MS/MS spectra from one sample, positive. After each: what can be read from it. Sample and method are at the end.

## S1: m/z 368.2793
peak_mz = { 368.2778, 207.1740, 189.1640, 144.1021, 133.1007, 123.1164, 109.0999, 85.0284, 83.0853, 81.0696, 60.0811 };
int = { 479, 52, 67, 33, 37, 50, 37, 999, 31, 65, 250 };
ann = ["C21H38NO4+ (precursor)", "C14H23O+", "C14H21+", "", "", "C9H15+", "", "C4H5O2+", "", "C6H9+", "C3H10N+"]
Assignment: [M+H]+ of CAR 14:2, C21H37NO4 (rule-based lipid annotation).

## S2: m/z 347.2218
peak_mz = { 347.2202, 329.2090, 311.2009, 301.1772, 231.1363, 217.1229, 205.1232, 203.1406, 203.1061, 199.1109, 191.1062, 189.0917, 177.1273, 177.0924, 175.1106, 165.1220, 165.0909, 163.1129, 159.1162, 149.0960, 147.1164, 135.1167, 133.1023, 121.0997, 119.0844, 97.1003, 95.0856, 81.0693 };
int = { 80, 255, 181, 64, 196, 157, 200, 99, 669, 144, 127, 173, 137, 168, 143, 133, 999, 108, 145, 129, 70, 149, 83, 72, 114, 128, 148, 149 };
ann = ["C21H31O4+ (precursor)", "", "C21H27O2+ (loss of 2 H2O)", "", "", "C14H17O2+", "", "", "C13H15O2+", "C14H15O+", "C12H15O2+", "C12H13O2+", "C12H17O+", "", "C12H15O+", "", "C10H13O2+", "", "C12H15+", "C10H13O+", "C11H15+", "C10H15+", "", "", "", "C7H13+", "C7H11+", "C6H9+"]
Assignment: Ion C21H31O4+, likely [M+H]+ of C21H30O4; structure open. (p = 0.94).
Possible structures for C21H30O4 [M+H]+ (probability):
- 13% Cc1c(C)c2c(c(C)c1O)C=CC(C)(CCCC(C)CCC(=O)O)O2 (in silico)
- 87% not listed

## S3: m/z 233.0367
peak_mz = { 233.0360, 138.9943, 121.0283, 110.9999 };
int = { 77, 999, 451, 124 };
ann = ["C13H10ClO2+ (precursor)", "C7H4ClO+ (loss of C6H6O)", "C7H5O2+", "C6H4Cl+"]
Assignment: Ion C13H10ClO2+, likely [M+H]+ of C13H9ClO2; structure open. Likely class: Benzene and substituted derivatives. (p = 0.99).
Possible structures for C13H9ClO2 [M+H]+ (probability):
- 7% 4-Chloro-4'-hydroxybenzophenone, O=C(c1ccc(O)cc1)c1ccc(Cl)cc1
- 4% (4-chlorophenyl)-(2-hydroxyphenyl)methanone, O=C(c1ccc(Cl)cc1)c1ccccc1O
- 89% not listed

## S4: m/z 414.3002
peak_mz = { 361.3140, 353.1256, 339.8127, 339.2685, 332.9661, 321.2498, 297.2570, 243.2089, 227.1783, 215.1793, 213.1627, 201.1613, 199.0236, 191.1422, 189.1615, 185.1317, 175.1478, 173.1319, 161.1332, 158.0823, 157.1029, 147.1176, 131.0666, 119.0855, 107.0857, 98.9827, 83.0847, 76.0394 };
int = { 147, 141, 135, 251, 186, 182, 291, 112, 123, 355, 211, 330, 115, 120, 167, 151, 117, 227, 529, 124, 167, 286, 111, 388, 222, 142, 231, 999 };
ann = ["", "", "", "C24H35O+ (loss of C2H5NO2)", "", "", "C22H33+", "", "C17H23+", "C16H23+", "C16H21+", "", "", "C13H19O+", "", "C14H17+", "C13H19+", "C13H17+", "C12H17+", "", "", "C11H15+", "", "C9H11+", "C8H11+", "", "C6H11+", "C2H6NO2+"]
Assignment: Composition C26H40NO3+; not identified further. Likely class: Steroids and steroid derivatives. (p = 0.99).
Possible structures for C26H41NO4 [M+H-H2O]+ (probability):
- 24% CC(CCC(=O)NCC(=O)O)C1CCC2C3CC=C4CC(O)CCC4(C)C3CCC12C
- 76% not listed

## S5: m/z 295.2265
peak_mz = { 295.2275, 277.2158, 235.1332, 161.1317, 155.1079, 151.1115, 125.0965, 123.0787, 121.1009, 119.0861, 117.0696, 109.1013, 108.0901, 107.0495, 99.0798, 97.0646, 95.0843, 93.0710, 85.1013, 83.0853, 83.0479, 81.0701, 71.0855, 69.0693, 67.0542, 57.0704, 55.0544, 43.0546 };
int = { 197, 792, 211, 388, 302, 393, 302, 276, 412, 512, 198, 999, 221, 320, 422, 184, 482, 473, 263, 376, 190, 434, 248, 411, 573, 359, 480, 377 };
ann = ["C18H31O3+ (precursor)", "C18H29O2+ (loss of H2O)", "", "C12H17+", "", "C10H15O+", "C8H13O+", "", "C9H13+", "C9H11+", "C9H9+", "C8H13+", "", "C7H7O+", "C6H11O+", "C6H9O+", "", "", "C6H13+", "C6H11+", "", "C6H9+", "C5H11+", "C5H9+", "C5H7+", "C4H9+", "C4H7+", "C3H7+"]
Assignment: Ion C18H31O3+, likely [M+H]+ of C18H30O3; structure open. (p = 0.82).

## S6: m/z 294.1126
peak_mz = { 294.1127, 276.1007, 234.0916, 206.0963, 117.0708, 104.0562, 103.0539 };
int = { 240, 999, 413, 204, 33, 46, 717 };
ann = ["C18H16NO3+ (precursor)", "C18H14NO2+ (loss of H2O)", "C16H12NO+ from *Cc1nc(-c2ccccc2)c(-c2ccccc2)o1", "C15H12N+ (loss of C3H4O3)", "", "", "C8H7+"]
Assignment: Level 2: oxaprozin | C18H15NO3 | [M+H]+ | O=C(O)CCc1nc(-c2ccccc2)c(-c2ccccc2)o1. Compound class: Azoles.

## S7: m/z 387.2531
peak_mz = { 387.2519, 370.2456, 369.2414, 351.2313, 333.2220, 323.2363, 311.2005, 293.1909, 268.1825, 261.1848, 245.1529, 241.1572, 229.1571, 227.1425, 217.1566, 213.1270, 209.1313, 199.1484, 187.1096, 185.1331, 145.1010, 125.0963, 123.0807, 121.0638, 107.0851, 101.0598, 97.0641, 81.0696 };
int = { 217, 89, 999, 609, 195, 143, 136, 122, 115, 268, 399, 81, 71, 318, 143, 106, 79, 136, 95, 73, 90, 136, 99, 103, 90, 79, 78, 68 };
ann = ["C24H35O4+ (precursor)", "", "C24H33O3+ (loss of H2O)", "C24H31O2+ (loss of 2 H2O)", "C24H29O+ (loss of 3 H2O)", "C23H31O+ (loss of CH2O2 + H2O)", "C21H27O2+ (loss of C3H8O2)", "", "C19H24O+•", "C17H25O2+", "C16H21O2+", "", "", "C16H19O+", "", "C15H17O+", "", "C15H19+", "", "C14H17+", "C11H13+", "C8H13O+", "C8H11O+", "C8H9O+", "C8H11+", "C5H9O2+", "C6H9O+", "C6H9+"]
Assignment: Composition C24H35O4+; not identified further. Likely class: Steroids and steroid derivatives. (p = 1.00).

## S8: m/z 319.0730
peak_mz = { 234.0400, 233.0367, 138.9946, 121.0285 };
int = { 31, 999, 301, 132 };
ann = ["", "C13H10ClO2+ from *Oc1ccc(C(=O)c2ccc(Cl)cc2)cc1", "C7H4ClO+ from *C(=O)c1ccc(Cl)cc1", "C7H5O2+"]
Assignment: Best structure, with high confidence: Fenofibric acid, CC(C)(Oc1ccc(C(=O)c2ccc(Cl)cc2)cc1)C(=O)O (C17H15ClO4, [M+H]+). Likely class: Benzene and substituted derivatives. (p = 0.97).
Possible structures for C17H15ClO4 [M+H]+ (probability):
- 97% Fenofibric acid, CC(C)(Oc1ccc(C(=O)c2ccc(Cl)cc2)cc1)C(=O)O
- 3% not listed

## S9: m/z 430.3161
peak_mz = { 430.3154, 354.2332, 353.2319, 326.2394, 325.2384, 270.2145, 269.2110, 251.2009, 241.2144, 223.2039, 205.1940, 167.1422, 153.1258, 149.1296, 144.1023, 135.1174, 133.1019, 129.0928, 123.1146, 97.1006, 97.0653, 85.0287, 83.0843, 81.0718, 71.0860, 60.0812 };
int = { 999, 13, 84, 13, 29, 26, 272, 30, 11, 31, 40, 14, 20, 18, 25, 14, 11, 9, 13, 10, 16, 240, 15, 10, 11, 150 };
ann = ["C23H44NO6+ (precursor)", "", "C20H33O5+ (loss of C3H11NO)", "", "", "", "C16H29O3+", "C16H27O2+", "", "", "C15H25+", "C11H19O+", "", "", "C7H14NO2+", "C10H15+", "C10H13+", "", "", "", "C6H9O+", "C4H5O2+", "", "", "C5H11+", "C3H10N+"]
Assignment: CAR 16:1;O2, C23H43NO6, [M+H]+; acylcarnitine by its class-specific fragments.

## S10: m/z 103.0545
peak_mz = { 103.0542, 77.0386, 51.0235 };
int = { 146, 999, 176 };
ann = ["C8H7+ (precursor)", "C6H5+ (loss of C2H2)", "C4H3+ (loss of C4H4)"]
Assignment: Composition C8H7+; not identified further. (p = 0.99).

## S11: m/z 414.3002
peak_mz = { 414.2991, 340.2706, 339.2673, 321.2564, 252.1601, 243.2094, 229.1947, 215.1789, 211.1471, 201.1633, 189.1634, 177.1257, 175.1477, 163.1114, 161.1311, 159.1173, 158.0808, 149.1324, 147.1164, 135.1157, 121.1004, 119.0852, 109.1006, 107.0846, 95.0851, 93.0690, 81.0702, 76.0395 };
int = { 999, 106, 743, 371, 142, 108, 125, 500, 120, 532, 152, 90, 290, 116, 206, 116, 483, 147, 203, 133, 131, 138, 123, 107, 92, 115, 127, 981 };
ann = ["C26H40NO3+ (precursor)", "", "C24H35O+ (loss of C2H5NO2)", "C24H33+ (loss of C2H7NO3)", "C14H22NO3+", "", "C17H25+", "C16H23+", "C16H19+", "C15H21+", "C14H21+", "", "C13H19+", "C11H15O+", "", "C12H15+", "C7H12NO3+", "C11H17+", "C11H15+", "C10H15+", "C9H13+", "C9H11+", "C8H13+", "C8H11+", "C7H11+", "C7H9+", "C6H9+", "C2H6NO2+"]
Assignment: Composition C26H40NO3+; not identified further. Likely class: Steroids and steroid derivatives. (p = 1.00).

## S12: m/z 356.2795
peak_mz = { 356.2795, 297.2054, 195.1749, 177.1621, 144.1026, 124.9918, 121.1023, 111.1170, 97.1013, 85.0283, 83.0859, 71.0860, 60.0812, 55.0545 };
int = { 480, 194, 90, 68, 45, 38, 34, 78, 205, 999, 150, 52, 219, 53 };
ann = ["C20H38NO4+ (precursor)", "C17H29O4+ (loss of C3H9N)", "C13H23O+", "", "C7H14NO2+", "", "", "C8H15+", "C7H13+", "C4H5O2+", "C6H11+", "C5H11+", "C3H10N+", "C4H7+"]
Assignment: Fragments are those of a acylcarnitine. Mass fits CAR 13:1, C20H37NO4, as [M+H]+.

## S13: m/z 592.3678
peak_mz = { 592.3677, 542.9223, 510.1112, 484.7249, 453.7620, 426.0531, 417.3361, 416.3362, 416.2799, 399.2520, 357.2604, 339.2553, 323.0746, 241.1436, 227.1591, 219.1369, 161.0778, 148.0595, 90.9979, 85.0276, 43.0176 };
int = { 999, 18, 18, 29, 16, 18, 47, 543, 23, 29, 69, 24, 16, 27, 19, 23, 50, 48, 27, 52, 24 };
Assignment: Not annotated.

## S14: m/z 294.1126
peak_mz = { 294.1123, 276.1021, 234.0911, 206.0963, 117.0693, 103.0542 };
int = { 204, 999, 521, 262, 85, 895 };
ann = ["C18H16NO3+ (precursor)", "C18H14NO2+ (loss of H2O)", "C16H12NO+ from *Cc1nc(-c2ccccc2)c(-c2ccccc2)o1", "C15H12N+ (loss of C3H4O3)", "C9H9+", "C8H7+"]
Assignment: [M+H]+ of oxaprozin (C18H15NO3); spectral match. O=C(O)CCc1nc(-c2ccccc2)c(-c2ccccc2)o1. Class: Azoles.

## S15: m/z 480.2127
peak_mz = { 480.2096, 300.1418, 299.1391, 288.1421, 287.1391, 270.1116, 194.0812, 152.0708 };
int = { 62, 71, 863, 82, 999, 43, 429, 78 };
ann = ["C26H30N3O6+ (precursor)", "", "C17H19N2O3+", "", "C16H19N2O3+", "C16H16NO3+", "C10H12NO3+", "C8H10NO2+"]
Assignment: Ion C26H30N3O6+, likely [M+H]+ of C26H29N3O6; structure open. Likely class: Tetrapyrroles and derivatives. (p = 0.95).
Possible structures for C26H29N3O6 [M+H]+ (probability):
- 22% C=CC1=C(C)C(=Cc2[nH]c(Cc3[nH]c(C=O)c(C)c3CCC(=O)O)c(CCC(=O)O)c2C)NC1=O
- 18% C=CC1=C(C)C(=O)NC1=Cc1[nH]c(Cc2[nH]c(C=O)c(C)c2CCC(=O)O)c(CCC(=O)O)c1C
- 60% not listed

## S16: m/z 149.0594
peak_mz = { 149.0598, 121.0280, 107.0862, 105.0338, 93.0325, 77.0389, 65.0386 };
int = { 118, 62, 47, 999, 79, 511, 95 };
ann = ["C9H9O2+ (precursor)", "C7H5O2+ (loss of C2H4)", "", "C7H5O+ (loss of C2H4O)", "C6H5O+ (loss of C3H4O)", "C6H5+ (loss of C3H4O2)", "C5H5+ (loss of C4H4O2)"]
Assignment: Composition C9H9O2+; not identified further. (p = 1.00).

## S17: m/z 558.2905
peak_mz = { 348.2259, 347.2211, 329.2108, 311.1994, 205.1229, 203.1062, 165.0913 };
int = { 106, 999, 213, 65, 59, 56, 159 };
ann = ["", "C21H31O4+", "C21H29O3+", "", "C13H17O2+", "C13H15O2+", "C10H13O2+"]
Assignment: Ion C27H44NO11+, likely [M+NH4]+ of C27H40O11; structure open. (p = 0.96).

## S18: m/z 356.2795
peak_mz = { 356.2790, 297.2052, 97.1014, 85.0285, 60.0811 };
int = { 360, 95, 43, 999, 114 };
ann = ["C20H38NO4+ (precursor)", "C17H29O4+ (loss of C3H9N)", "C7H13+", "C4H5O2+", "C3H10N+"]
Assignment: [M+H]+ of CAR 13:1, C20H37NO4 (rule-based lipid annotation).

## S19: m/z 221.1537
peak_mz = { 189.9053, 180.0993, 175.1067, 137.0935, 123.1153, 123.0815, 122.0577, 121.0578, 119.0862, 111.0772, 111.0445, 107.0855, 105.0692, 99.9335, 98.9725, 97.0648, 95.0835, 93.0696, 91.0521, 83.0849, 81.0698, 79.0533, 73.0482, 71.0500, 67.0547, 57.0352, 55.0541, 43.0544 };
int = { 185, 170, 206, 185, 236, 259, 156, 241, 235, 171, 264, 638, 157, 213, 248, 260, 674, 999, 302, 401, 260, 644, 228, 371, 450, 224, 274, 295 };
ann = ["", "", "", "", "", "", "", "", "C9H11+", "", "C6H7O2+", "C8H11+", "C8H9+", "", "", "C6H9O+", "", "C7H9+", "", "C6H11+", "C6H9+", "C6H7+", "", "C4H7O+", "C5H7+", "", "C4H7+", "C3H7+"]
Assignment: Composition C14H21O2+; not identified further. (p = 0.99).

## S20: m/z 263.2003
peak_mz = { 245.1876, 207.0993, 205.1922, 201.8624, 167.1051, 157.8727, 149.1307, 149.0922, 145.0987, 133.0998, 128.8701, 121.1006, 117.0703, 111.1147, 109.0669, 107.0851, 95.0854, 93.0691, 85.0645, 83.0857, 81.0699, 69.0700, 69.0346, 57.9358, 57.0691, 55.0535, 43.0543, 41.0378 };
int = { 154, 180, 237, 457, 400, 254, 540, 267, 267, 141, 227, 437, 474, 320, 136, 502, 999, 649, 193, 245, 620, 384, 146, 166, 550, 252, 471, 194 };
ann = ["", "", "", "", "", "", "", "", "", "", "", "C9H13+", "C9H9+", "", "", "C8H11+", "C7H11+", "C7H9+", "C5H9O+", "C6H11+", "C6H9+", "C5H9+", "", "", "C4H9+", "C4H7+", "C3H7+", "C3H5+"]
Assignment: Composition C17H27O2+; not identified further. (p = 1.00).
Possible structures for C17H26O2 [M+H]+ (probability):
- 27% Vetiveryl acetate, CC(=O)OC1C=C(C)C2CC(=C(C)C)CC2C(C)C1
- 4% C=CC(=C)CCC=C(CCC=C(C)C)COC(C)=O
- 69% not listed

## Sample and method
Organism: Homo sapiens
Instrument: 6545 Q-TOF LC/MS
Run details: dose: 05 uL injection
Study: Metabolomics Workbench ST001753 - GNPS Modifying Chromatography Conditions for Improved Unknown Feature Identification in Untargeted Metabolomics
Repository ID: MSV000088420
